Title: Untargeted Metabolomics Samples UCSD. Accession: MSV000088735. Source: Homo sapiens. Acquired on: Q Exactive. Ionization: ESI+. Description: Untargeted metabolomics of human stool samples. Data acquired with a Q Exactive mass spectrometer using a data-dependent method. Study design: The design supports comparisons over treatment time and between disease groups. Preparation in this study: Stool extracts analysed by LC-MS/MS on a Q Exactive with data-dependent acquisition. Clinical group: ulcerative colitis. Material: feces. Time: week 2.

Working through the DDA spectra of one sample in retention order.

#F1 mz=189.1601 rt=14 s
(60.081 50) C3H10N+; (72.081 18); (84.081 100) C5H10N+; (85.084 5); (100.076 15); (129.102 8); (130.087 96) C6H12NO2+; (131.090 7); (132.102 33); (144.138 3) C8H18NO+; (171.149 9); (189.160 54) C9H21N2O2+ precursor
What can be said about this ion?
[M+H]+ of C9H20N2O2. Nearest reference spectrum Nepsilon,nepsilon,nepsilon-trimethyllysine, C[N+](C)(C)CCCCC(N)C(=O)[O-]; the fit is partial, so an isomer is as likely. (Organic acids and derivatives / Carboxylic acids and derivatives)

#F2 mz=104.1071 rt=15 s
(56.050 3) C3H6N+; (58.066 51) C3H8N+; (59.069 2); (60.045 2); (60.081 16) C3H10N+; (61.011 5); (62.060 4) C2H8NO+; (86.060 2); (87.044 2); (104.107 100) C5H14NO+ precursor
Identity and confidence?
Composition C5H14NO+; not identified further. Likely class: Organonitrogen compounds. Confidence 1.00.

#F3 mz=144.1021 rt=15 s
(58.066 1) C3H8N+; (60.045 1) C2H6NO+; (60.081 1) C3H10N+; (69.070 1) C5H9+; (72.045 2) C3H6NO+; (72.081 2) C4H10N+; (84.081 5) C5H10N+; (84.960 1); (86.096 20) C5H12N+; (87.044 2) C4H7O2+; (98.096 1) C6H12N+; (121.966 1); (128.107 19); (144.102 100) C7H14NO2+ precursor
What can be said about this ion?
Composition C7H14NO2+; not identified further. Confidence 1.00.

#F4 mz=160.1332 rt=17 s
(55.055 7) C4H7+; (59.050 1); (60.081 24) C3H10N+; (70.065 1); (72.081 2) C4H10N+; (83.049 3) C5H7O+; (84.044 1); (84.081 3) C5H10N+; (86.097 5) C5H12N+; (101.060 36) C5H9O2+; (102.055 2) C4H8NO2+; (102.063 2); (113.964 5); (114.092 1); (116.071 1); (126.092 2) C7H12NO+; (142.123 3) C8H16NO+; (160.133 100) C8H18NO2+ precursor
Best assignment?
Composition C8H18NO2+; not identified further. Confidence 1.00.

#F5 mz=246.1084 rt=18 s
(70.065 7) C4H8N+; (72.081 25) C4H10N+; (84.081 16) C5H10N+; (86.097 7) C5H12N+; (90.055 5) C3H8NO2+; (115.050 6) C4H7N2O2+; (125.035 7) C5H5N2O2+; (129.102 5) C6H13N2O+; (130.086 6) C6H12NO2+; (132.077 21) C4H10N3O2+; (140.082 5) C6H10N3O+; (148.061 5) C5H10NO4+; (158.081 10) C7H12NO3+; (186.088 28) C7H12N3O3+; (209.056 4); (228.098 5) C9H14N3O4+; (229.155 9); (246.108 100) C9H16N3O5+ precursor
Identity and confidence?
Composition C9H16N3O5+; not identified further. Confidence 0.97.

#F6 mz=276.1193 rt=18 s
(72.081 7) C4H10N+; (84.045 22) C4H6NO+; (84.081 31) C5H10N+; (102.055 8) C4H8NO2+; (114.066 25) C4H8N3O+; (130.050 20) C5H8NO3+; (130.086 13) C6H12NO2+; (132.077 8) C4H10N3O2+; (132.102 11) C6H14NO2+; (138.055 19) C7H8NO2+; (144.066 7) C6H10NO3+; (148.061 17) C5H10NO4+; (168.066 7) C8H10NO3+; (170.056 7) C6H8N3O3+; (186.088 7) C7H12N3O3+; (223.144 8); (258.109 9) C10H16N3O5+; (276.119 100) C10H18N3O6+ precursor
Identity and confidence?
Ion formula probably C10H18N3O6+. Likely class: Carboxylic acids and derivatives. Confidence 0.81.

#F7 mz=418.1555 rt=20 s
(70.065 16); (84.081 37); (86.096 12); (97.029 17) C5H5O2+; (110.071 14); (116.071 14); (127.039 19) C6H7O3+; (129.102 25); (130.087 16); (136.076 21); (143.034 15) C6H7O4+; (145.050 12) C6H9O4+; (155.034 100) C7H7O4+; (182.082 13) C9H12NO3+; (185.045 25) C8H9O5+; (203.055 33) C8H11O6+; (204.087 17) C8H14NO5+; (221.066 21) C8H13O7+
Which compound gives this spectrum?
Composition C14H28NO13+; not identified further. Confidence 0.99.

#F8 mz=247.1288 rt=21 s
(55.055 4); (72.081 78) C4H10N+; (73.084 4); (83.060 4) C4H7N2+; (84.044 12) C4H6NO+; (86.097 100) C5H12N+; (87.100 6); (99.044 7) C5H7O2+; (102.055 4); (118.086 7) C5H12NO2+; (130.050 8) C5H8NO3+; (132.102 4) C6H14NO2+; (148.061 24) C5H10NO4+; (183.113 16) C9H15N2O2+; (188.092 5) C8H14NO4+; (228.134 9); (229.118 8) C10H17N2O4+; (247.129 10) C10H19N2O5+ precursor
Identity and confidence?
Likely formula C10H18N2O5 ([M+H]+, ion C10H19N2O5+). Likely class: Carboxylic acids and derivatives. Confidence 0.97.
Structure candidates for C10H18N2O5 [M+H]+, most likely first: H-glu-val-oh, CC(C)C(NC(=O)C(N)CCC(=O)O)C(=O)O 0.49; gamma-glutamylvaline, CC(C)C(NC(=O)CCC(N)C(=O)O)C(=O)O 0.09; not listed 0.42

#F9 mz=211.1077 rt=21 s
(70.065 16) C4H8N+; (84.081 11) C5H10N+; (87.044 8) C4H7O2+; (114.066 6); (123.056 6) C6H7N2O+; (125.071 73) C6H9N2O+; (126.055 5) C6H8NO2+; (150.055 8) C8H8NO2+; (151.087 20) C8H11N2O+; (152.071 6) C8H10NO2+; (153.066 25) C7H9N2O2+; (166.086 9) C9H12NO2+; (167.118 6) C9H15N2O+; (176.071 5) C10H10NO2+; (193.098 38) C10H13N2O2+; (194.082 41) C10H12NO3+; (195.077 100) C9H11N2O3+; (211.108 63) C10H15N2O3+ precursor
Identity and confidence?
Composition C10H15N2O3+; not identified further. Another ion of the same compound would help confirm this. Confidence 0.97.

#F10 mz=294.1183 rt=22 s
(84.045 8) C4H6NO+; (96.044 4) C5H6NO+; (98.060 6) C5H8NO+; (126.055 27) C6H8NO2+; (138.055 100) C7H8NO2+; (139.059 8); (144.066 21) C6H10NO3+; (168.066 20) C8H10NO3+; (186.076 16) C8H12NO4+; (276.108 8) C11H18NO7+
Identity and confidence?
[M+H]+ of N-Acetylmuramic Acid (C11H19NO8); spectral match. CC(=O)NC1C(O)OC(CO)C(O)C1OC(C)C(=O)O. Class: Organooxygen compounds.

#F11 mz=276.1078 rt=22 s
(84.044 10) C4H6NO+; (84.081 4); (96.044 4) C5H6NO+; (98.060 7) C5H8NO+; (126.055 24) C6H8NO2+; (138.055 100) C7H8NO2+; (139.058 7); (144.066 19) C6H10NO3+; (163.061 5); (168.066 16) C8H10NO3+; (186.076 11) C8H12NO4+
Identity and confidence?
Composition C11H18NO7+; not identified further. Likely class: Organooxygen compounds. Confidence 1.00.

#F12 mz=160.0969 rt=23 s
(70.065 4); (72.081 6) C4H10N+; (86.060 9) C4H8NO+; (86.096 7) C5H12N+; (98.060 64) C5H8NO+; (99.063 3); (101.060 4) C5H9O2+; (113.964 7); (124.076 10) C7H10NO+; (142.087 100) C7H12NO2+; (142.123 15); (143.090 8); (160.097 32) C7H14NO3+ precursor
What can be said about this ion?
Composition C7H14NO3+; not identified further. Likely class: Pyrrolidines. Confidence 1.00.

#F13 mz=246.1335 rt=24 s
(72.081 29) C4H10N+; (84.044 7) C4H6NO+; (84.081 10) C5H10N+; (86.096 100) C5H12N+; (99.044 5) C5H7O2+; (102.055 5) C4H8NO2+; (108.044 4) C6H6NO+; (130.050 5) C5H8NO3+; (131.058 9); (132.077 4); (148.061 7) C5H10NO4+; (182.118 11) C10H16NO2+; (183.113 7); (200.128 37) C10H18NO3+; (218.139 4) C10H20NO4+; (228.123 24) C11H18NO4+; (228.134 4); (246.133 16) C11H20NO5+ precursor
What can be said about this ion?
Composition C11H20NO5+; not identified further. Likely class: Carboxylic acids and derivatives. Confidence 0.95.

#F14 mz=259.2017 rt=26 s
(58.066 3); (60.081 4) C3H10N+; (70.065 4); (84.081 30) C5H10N+; (86.096 16) C5H12N+; (112.112 3); (126.091 9) C7H12NO+; (127.050 100) C5H7N2O2+; (128.054 5); (130.086 27) C6H12NO2+; (200.049 3); (200.128 6) C10H18NO3+; (215.139 5) C10H19N2O3+; (259.202 91) C13H27N2O3+ precursor
What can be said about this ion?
Composition C13H27N2O3+; not identified further. Likely class: Carboxylic acids and derivatives. Confidence 0.99.

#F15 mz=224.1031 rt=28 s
(84.081 9) C5H10N+; (88.076 59) C4H10NO+; (108.044 7) C6H6NO+; (112.051 49) C4H6N3O+; (113.964 5); (114.066 5) C4H8N3O+; (122.060 7) C7H8NO+; (141.959 5); (150.055 8) C8H8NO2+; (155.975 6); (160.039 7) C9H6NO2+; (164.082 22) C8H10N3O+; (177.956 5); (200.973 6); (206.045 8); (206.093 100) C10H12N3O2+; (207.096 11); (207.113 6)
What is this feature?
Composition C10H14N3O3+; not identified further. Confidence 0.97.

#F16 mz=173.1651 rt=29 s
(71.049 6) C4H7O+; (86.096 100) C5H12N+; (87.100 5); (100.076 9) C5H10NO+; (103.123 8) C5H15N2+; (114.091 9) C6H12NO+; (131.118 5) C6H15N2O+; (156.138 47) C9H18NO+; (157.142 4); (173.165 55) C9H21N2O+ precursor
Best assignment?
Likely formula C9H20N2O ([M+H]+, ion C9H21N2O+). Likely class: Carboximidic acids and derivatives. Confidence 0.99.
Structure candidates for C9H20N2O [M+H]+, most likely first: N-(5-aminopentyl)butanamide, CCCC(=O)NCCCCCN (in silico) 0.11; N-(5-aminopentyl)-2-methylpropanamide, CC(C)C(=O)NCCCCCN 0.05; not listed 0.84

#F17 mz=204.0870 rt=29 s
(84.044 45) C4H6NO+; (84.081 11) C5H10N+; (85.065 18) C5H9O+; (86.096 30) C5H12N+; (101.071 64); (102.055 27) C4H8NO2+; (130.050 100) C5H8NO3+; (140.107 22); (144.066 25) C6H10NO3+; (148.061 34) C5H10NO4+; (158.118 18); (160.079 18); (167.118 13); (185.129 11); (186.059 18); (186.113 73); (187.116 15); (188.038 9)
What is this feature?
Likely formula C8H13NO5 ([M+H]+, ion C8H14NO5+). Likely class: Carboxylic acids and derivatives. Confidence 0.96.
Structure candidates for C8H13NO5 [M+H]+, most likely first: 2-(propanoylamino)pentanedioic acid, CCC(=O)NC(CCC(=O)O)C(=O)O 0.24; not listed 0.76

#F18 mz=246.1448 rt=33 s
(69.070 22) C5H9+; (72.081 15) C4H10N+; (86.097 51) C5H12N+; (87.055 41) C3H7N2O+; (98.024 23) C4H4NO2+; (124.039 14) C6H6NO2+; (132.102 21) C6H14NO2+; (141.102 67) C7H13N2O+; (143.118 13) C7H15N2O+; (155.118 16) C8H15N2O+; (166.086 100) C9H12NO2+; (183.113 22) C9H15N2O2+; (187.108 53) C8H15N2O3+; (200.140 27) C9H18N3O2+; (212.092 88); (224.927 19); (229.118 48) C10H17N2O4+; (246.145 15) C10H20N3O4+ precursor
Annotation?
Likely formula C10H19N3O4 ([M+H]+, ion C10H20N3O4+). Likely class: Carboxylic acids and derivatives. Confidence 0.97.
Structure candidates for C10H19N3O4 [M+H]+, most likely first: Asparaginyl-Isoleucine, CCC(C)C(NC(=O)C(N)CC(N)=O)C(=O)O 0.18; Asn-Leu, CC(C)CC(NC(=O)C(N)CC(N)=O)C(=O)O 0.04; not listed 0.78

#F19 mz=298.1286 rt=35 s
(89.060 18) C4H9O2+; (91.054 19) C7H7+; (120.081 47) C8H10N+; (131.058 15); (132.081 18) C9H10N+; (146.013 15); (200.060 16); (216.102 20) C13H14NO2+; (218.070 21); (234.113 82) C13H16NO3+; (235.116 19); (252.124 17) C13H18NO4+; (258.065 53); (262.107 97) C14H16NO4+; (263.111 15); (276.075 98); (280.118 100) C14H18NO5+; (281.122 18)
Identity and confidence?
Likely formula C14H19NO6 ([M+H]+, ion C14H20NO6+). Likely class: Carboxylic acids and derivatives. Confidence 0.91.
Structure candidates for C14H19NO6 [M+H]+, most likely first: O=C(O)C(Cc1ccccc1)NCC1(O)OCC(O)C1O 0.24; O=C(O)C(Cc1ccccc1)NCC(=O)C(O)C(O)CO 0.19; not listed 0.57

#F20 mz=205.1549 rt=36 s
(100.076 100) C5H10NO+; (101.079 6); (137.046 12); (142.087 5) C7H12NO2+; (160.097 12) C7H14NO3+
What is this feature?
Composition C9H21N2O3+; not identified further. Confidence 0.98.
